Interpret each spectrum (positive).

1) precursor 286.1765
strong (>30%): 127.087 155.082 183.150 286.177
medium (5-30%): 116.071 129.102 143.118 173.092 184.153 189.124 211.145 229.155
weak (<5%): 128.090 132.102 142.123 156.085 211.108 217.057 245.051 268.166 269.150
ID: Likely formula C13H23N3O4 ([M+H]+, ion C13H24N3O4+). Likely class: Polypeptides. Estimated probability 0.94. Retention 1.4 min.
Candidates for C13H23N3O4 [M+H]+, with the chance of each: Gly-Pro-Ile, CCC(C)C(NC(=O)C1CCCN1C(=O)CN)C(=O)O (20%); Gly-Pro-Leu, CC(C)CC(NC(=O)C1CCCN1C(=O)CN)C(=O)O (17%); not listed (63%)
Peak formulas, by exact mass: 116.071 = C5H10NO2+; 127.087 = C6H11N2O+; 132.102 = C6H14NO2+; 143.118 = C7H15N2O+; 155.082 = C7H11N2O2+; 173.092 = C7H13N2O3+; 183.150 = C10H19N2O+; 189.124 = C8H17N2O3+ (loss of C5H7NO); 211.145 = C11H19N2O2+ (loss of C2H5NO2); 229.155 = C11H21N2O3+ (loss of C2H3NO); 268.166 = C13H22N3O3+ (loss of H2O); 286.177 = precursor

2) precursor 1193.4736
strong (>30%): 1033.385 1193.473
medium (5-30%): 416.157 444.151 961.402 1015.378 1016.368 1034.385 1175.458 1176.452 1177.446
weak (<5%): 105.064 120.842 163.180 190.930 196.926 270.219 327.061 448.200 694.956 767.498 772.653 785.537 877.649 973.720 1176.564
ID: Unassigned. Retention 1.4 min.

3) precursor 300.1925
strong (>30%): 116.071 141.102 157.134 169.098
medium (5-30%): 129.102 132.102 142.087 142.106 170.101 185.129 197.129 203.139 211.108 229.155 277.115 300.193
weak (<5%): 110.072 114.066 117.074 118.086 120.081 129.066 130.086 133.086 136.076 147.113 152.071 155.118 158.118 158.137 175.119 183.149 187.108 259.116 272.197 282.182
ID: Likely formula C14H25N3O4 ([M+H]+, ion C14H26N3O4+). Estimated probability 0.99. Retention 1.5 min.
Peak formulas, by exact mass: 110.072 = C5H8N3+; 116.071 = C5H10NO2+; 132.102 = C6H14NO2+; 141.102 = C7H13N2O+; 142.087 = C7H12NO2+; 157.134 = C8H17N2O+; 169.098 = C8H13N2O2+; 185.129 = C9H17N2O2+; 187.108 = C8H15N2O3+; 197.129 = C10H17N2O2+; 203.139 = C9H19N2O3+ (loss of C5H7NO); 211.108 = C10H15N2O3+ (loss of C4H11NO); 229.155 = C11H21N2O3+ (loss of C3H5NO); 300.193 = precursor

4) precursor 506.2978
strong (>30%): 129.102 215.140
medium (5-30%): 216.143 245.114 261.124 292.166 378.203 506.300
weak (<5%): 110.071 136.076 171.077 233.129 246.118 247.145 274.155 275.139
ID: Likely formula C25H39N5O6 ([M+H]+, ion C25H40N5O6+). Likely class: Polypeptides. Estimated probability 0.99. Retention 1.5 min.
Candidates for C25H39N5O6 [M+H]+, with the chance of each: CC(C)C(NC(=O)C1CCCN1C(=O)C(Cc1ccc(O)cc1)NC(=O)C(N)CCCCN)C(=O)O (in silico) (21%); not listed (79%)
Peak formulas, by exact mass: 215.140 = C10H19N2O3+; 245.114 = C10H17N2O5+; 261.124 = C14H17N2O3+; 292.166 = C15H22N3O3+; 378.203 = C19H28N3O5+; 506.300 = precursor

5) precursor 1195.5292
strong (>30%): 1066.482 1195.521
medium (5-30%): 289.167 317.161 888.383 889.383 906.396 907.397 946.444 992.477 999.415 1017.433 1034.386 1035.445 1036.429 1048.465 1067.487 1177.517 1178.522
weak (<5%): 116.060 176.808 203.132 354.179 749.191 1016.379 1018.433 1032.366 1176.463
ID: Unassigned. Retention 1.6 min.

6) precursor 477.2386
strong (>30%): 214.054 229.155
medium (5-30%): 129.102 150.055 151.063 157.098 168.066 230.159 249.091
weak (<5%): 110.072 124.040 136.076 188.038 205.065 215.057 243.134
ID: Ion formula C20H37N4O7S+; adduct and structure open. Likely class: Polypeptides. Estimated probability 0.95. Retention 1.6 min.
Peak formulas, by exact mass: 150.055 = C8H8NO2+; 151.063 = C8H9NO2+•; 157.098 = C7H13N2O2+; 168.066 = C8H10NO3+; 214.054 = C9H12NO3S+; 229.155 = C11H21N2O3+

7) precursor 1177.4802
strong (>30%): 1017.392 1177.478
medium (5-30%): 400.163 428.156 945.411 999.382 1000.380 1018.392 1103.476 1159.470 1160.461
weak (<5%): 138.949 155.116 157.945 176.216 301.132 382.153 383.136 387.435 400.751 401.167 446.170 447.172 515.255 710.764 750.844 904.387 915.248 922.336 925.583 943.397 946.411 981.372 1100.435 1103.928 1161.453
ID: Unknown. Retention 1.6 min.

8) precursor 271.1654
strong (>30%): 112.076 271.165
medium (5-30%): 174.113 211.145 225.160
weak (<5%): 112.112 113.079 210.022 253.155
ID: Likely formula C13H22N2O4 ([M+H]+, ion C13H23N2O4+). Likely class: Carboxylic acids and derivatives. Estimated probability 0.98. Retention 1.5 min.
Peak formulas, by exact mass: 112.076 = C6H10NO+; 174.113 = C8H16NO3+ (loss of C5H7NO); 211.145 = C11H19N2O2+ (loss of C2H4O2); 225.160 = C12H21N2O2+ (loss of CH2O2); 253.155 = C13H21N2O3+ (loss of H2O); 271.165 = precursor

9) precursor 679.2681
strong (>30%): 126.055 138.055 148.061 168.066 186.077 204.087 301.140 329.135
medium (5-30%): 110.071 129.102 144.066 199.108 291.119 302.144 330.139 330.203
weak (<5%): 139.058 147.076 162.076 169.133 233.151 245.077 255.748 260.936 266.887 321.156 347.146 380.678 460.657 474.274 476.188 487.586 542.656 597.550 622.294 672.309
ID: Level 3: C27H42N4O16 | [M+H]+ | (NAG)(anNAM)-Ae or isomer | O=C(O)CCC(NC(=O)C(C)NC(=O)C(C)OC1C(NC(C)=O)C2OCC(O2)C1OC1OC(CO)C(O)C(O)C1NC(C)=O)C(=O)O. Compound class: Organic acids and derivatives / Carboxylic acids and derivatives. Retention 1.6 min.
Peak formulas, by exact mass: 126.055 = C6H8NO2+; 138.055 = C7H8NO2+; 144.066 = C6H10NO3+; 148.061 = C5H10NO4+; 168.066 = C8H10NO3+; 186.077 = C8H12NO4+; 204.087 = C8H14NO5+; 291.119 = C11H19N2O7+; 301.140 = C13H21N2O6+; 329.135 = C14H21N2O7+

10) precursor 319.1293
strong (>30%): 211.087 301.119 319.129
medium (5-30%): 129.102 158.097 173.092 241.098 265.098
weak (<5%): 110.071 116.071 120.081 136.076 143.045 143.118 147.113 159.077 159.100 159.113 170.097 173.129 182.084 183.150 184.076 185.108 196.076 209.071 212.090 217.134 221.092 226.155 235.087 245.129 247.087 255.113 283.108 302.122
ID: Best ion formula, uncertain: C16H19N2O5+. Estimated probability 0.65. Retention 1.5 min.
Peak formulas, by exact mass: 116.071 = C5H10NO2+; 136.076 = C8H10NO+; 143.045 = C5H7N2O3+; 158.097 = C11H12N+; 159.077 = C6H11N2O3+; 170.097 = C12H12N+; 173.092 = C7H13N2O3+; 184.076 = C12H10NO+; 185.108 = C12H13N2+; 196.076 = C13H10NO+; 209.071 = C13H9N2O+; 211.087 = C13H11N2O+; 217.134 = C13H17N2O+; 221.092 = C11H13N2O3+ (loss of C5H6O2); 235.087 = C15H11N2O+ (loss of CH8O4); 241.098 = C14H13N2O2+ (loss of C2H6O3); 245.129 = C14H17N2O2+ (loss of C2H2O3); 247.087 = C16H11N2O+ (loss of H8O4); 265.098 = C16H13N2O2+ (loss of 3 H2O); 283.108 = C16H15N2O3+ (loss of 2 H2O); 301.119 = C16H17N2O4+ (loss of H2O); 319.129 = precursor

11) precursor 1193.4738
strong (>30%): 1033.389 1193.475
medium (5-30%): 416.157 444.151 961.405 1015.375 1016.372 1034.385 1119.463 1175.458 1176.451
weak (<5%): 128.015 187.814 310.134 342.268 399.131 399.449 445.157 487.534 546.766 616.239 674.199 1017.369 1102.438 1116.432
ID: Unknown. Retention 1.5 min.

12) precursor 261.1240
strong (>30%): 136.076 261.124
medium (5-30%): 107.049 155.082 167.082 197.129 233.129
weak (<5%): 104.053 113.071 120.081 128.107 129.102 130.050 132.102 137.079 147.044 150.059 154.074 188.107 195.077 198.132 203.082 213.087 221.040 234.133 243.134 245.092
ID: cyclo(tyrosyl-prolyl), O=C1NC(Cc2ccc(O)cc2)C(=O)N2CCCC12 or a close isomer (C14H16N2O3, [M+H]+). Likely class: Carboxylic acids and derivatives. Estimated probability 0.93. Retention 1.4 min.
Candidates for C14H16N2O3 [M+H]+, with the chance of each: cyclo(tyrosyl-prolyl), O=C1NC(Cc2ccc(O)cc2)C(=O)N2CCCC12 (25%); not listed (75%)
Peak formulas, by exact mass: 107.049 = C7H7O+; 136.076 = C8H10NO+; 147.044 = C9H7O2+; 155.082 = C7H11N2O2+; 167.082 = C8H11N2O2+ (loss of C6H6O); 188.107 = C12H14NO+ (loss of C2H3NO2); 203.082 = C11H11N2O2+ (loss of C3H6O); 233.129 = C13H17N2O2+ (loss of CO); 245.092 = C13H13N2O3+ (loss of CH4); 261.124 = precursor

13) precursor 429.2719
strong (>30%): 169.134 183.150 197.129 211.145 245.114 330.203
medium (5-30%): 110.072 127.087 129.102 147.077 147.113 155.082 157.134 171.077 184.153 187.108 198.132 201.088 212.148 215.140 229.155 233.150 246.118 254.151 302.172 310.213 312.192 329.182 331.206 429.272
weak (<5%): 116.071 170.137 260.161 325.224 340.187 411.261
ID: Ion formula C20H37N4O6+; adduct and structure open. Likely class: Polypeptides. Estimated probability 0.99. Retention 1.5 min.
Peak formulas, by exact mass: 110.072 = C5H8N3+; 116.071 = C5H10NO2+; 127.087 = C6H11N2O+; 147.077 = C5H11N2O3+; 147.113 = C6H15N2O2+; 155.082 = C7H11N2O2+; 157.134 = C8H17N2O+; 169.134 = C9H17N2O+; 171.077 = C7H11N2O3+; 183.150 = C10H19N2O+; 187.108 = C8H15N2O3+; 197.129 = C10H17N2O2+; 201.088 = C8H13N2O4+; 211.145 = C11H19N2O2+; 215.140 = C10H19N2O3+; 229.155 = C11H21N2O3+; 233.150 = C10H21N2O4+; 245.114 = C10H17N2O5+; 254.151 = C12H20N3O3+; 260.161 = C11H22N3O4+; 302.172 = C13H24N3O5+; 310.213 = C16H28N3O3+; 312.192 = C15H26N3O4+; 325.224 = C16H29N4O3+; 329.182 = C14H25N4O5+; 330.203 = C15H28N3O5+ (loss of C5H9NO); 340.187 = C16H26N3O5+ (loss of C4H11NO); 411.261 = C20H35N4O5+ (loss of H2O); 429.272 = precursor

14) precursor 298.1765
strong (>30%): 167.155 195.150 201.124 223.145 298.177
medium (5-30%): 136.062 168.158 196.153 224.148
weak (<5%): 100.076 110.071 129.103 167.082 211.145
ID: Best ion formula, uncertain: C14H24N3O4+. Estimated probability 0.52. Retention 1.4 min.
Peak formulas, by exact mass: 167.155 = C10H19N2+; 195.150 = C11H19N2O+; 201.124 = C9H17N2O3+ (loss of C5H7NO); 211.145 = C11H19N2O2+ (loss of C3H5NO2); 223.145 = C12H19N2O2+ (loss of C2H5NO2); 298.177 = precursor

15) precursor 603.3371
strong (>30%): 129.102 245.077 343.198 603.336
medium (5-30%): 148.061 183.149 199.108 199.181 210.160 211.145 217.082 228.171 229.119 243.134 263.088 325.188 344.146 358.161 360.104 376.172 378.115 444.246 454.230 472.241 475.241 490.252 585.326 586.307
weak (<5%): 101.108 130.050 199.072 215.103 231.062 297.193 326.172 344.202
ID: Likely formula C26H46N6O10 ([M+H]+, ion C26H47N6O10+). Estimated probability 0.91. Retention 1.6 min.
Peak formulas, by exact mass: 101.108 = C5H13N2+; 130.050 = C5H8NO3+; 148.061 = C5H10NO4+; 183.149 = C10H19N2O+; 199.072 = C8H11N2O4+; 199.108 = C9H15N2O3+; 199.181 = C11H23N2O+; 210.160 = C11H20N3O+; 211.145 = C11H19N2O2+; 215.103 = C9H15N2O4+; 217.082 = C8H13N2O5+; 228.171 = C11H22N3O2+; 229.119 = C10H17N2O4+; 231.062 = C8H11N2O6+; 243.134 = C11H19N2O4+; 245.077 = C9H13N2O6+; 297.193 = C14H25N4O3+; 325.188 = C15H25N4O4+; 326.172 = C15H24N3O5+; 343.198 = C15H27N4O5+; 344.146 = C14H22N3O7+; 358.161 = C15H24N3O7+; 360.104 = C13H18N3O9+; 376.172 = C15H26N3O8+; 378.115 = C13H20N3O10+; 444.246 = C19H34N5O7+; 454.230 = C20H32N5O7+; 472.241 = C20H34N5O8+; 475.241 = C20H35N4O9+; 490.252 = C20H36N5O9+; 585.326 = C26H45N6O9+ (loss of H2O); 586.307 = C26H44N5O10+ (loss of NH3); 603.336 = precursor

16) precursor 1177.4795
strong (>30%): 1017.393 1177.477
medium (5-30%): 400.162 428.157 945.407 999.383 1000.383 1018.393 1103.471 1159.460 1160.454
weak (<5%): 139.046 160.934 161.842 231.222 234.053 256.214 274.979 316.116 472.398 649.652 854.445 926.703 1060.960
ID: No confident match or formula. Retention 1.7 min.

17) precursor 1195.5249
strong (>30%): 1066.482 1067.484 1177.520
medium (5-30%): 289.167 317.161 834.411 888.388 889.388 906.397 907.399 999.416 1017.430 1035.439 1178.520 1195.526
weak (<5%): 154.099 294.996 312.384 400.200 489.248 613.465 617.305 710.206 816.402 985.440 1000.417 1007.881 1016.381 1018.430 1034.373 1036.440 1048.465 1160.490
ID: Unassigned. Retention 1.7 min.

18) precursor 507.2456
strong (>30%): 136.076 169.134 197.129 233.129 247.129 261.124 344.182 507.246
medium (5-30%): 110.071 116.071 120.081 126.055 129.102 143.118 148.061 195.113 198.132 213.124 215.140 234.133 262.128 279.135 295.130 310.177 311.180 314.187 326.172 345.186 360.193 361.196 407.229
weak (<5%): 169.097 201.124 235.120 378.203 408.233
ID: Likely formula C24H34N4O8 ([M+H]+, ion C24H35N4O8+). Likely class: Polypeptides. Estimated probability 1.00. Retention 1.7 min.
Candidates for C24H34N4O8 [M+H]+, with the chance of each: CC(C)C(NC(=O)C1CCCN1C(=O)C(N)Cc1ccc(O)cc1)C(=O)NC(CCC(=O)O)C(=O)O (in silico) (16%); not listed (84%)
Peak formulas, by exact mass: 110.071 = C5H8N3+; 116.071 = C5H10NO2+; 126.055 = C6H8NO2+; 136.076 = C8H10NO+; 143.118 = C7H15N2O+; 148.061 = C5H10NO4+; 169.097 = C8H13N2O2+; 169.134 = C9H17N2O+; 195.113 = C10H15N2O2+; 197.129 = C10H17N2O2+; 201.124 = C9H17N2O3+; 213.124 = C10H17N2O3+; 215.140 = C10H19N2O3+; 233.129 = C13H17N2O2+; 235.120 = C11H15N4O2+; 247.129 = C10H19N2O5+; 261.124 = C14H17N2O3+; 279.135 = C14H19N2O4+; 295.130 = C14H19N2O5+; 310.177 = C15H24N3O4+; 314.187 = C18H24N3O2+; 326.172 = C15H24N3O5+; 344.182 = C15H26N3O6+; 360.193 = C19H26N3O4+; 378.203 = C19H28N3O5+; 407.229 = C20H31N4O5+; 507.246 = precursor

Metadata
Organism or sample type: Pseudomonas sp. OV397
Acquired on: Q Exactive
Preparation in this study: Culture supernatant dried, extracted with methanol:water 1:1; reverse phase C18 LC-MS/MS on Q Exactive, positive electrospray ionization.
Extract: methanol-water (1:1)
Strain: Pseudomonas sp. OV397
Material: culture supernatant
Medium: R2A
Method: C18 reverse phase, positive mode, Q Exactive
Dataset: Populus trees 153 microbial isolates
Tags: Populus tree, Plant-microbiome
Repository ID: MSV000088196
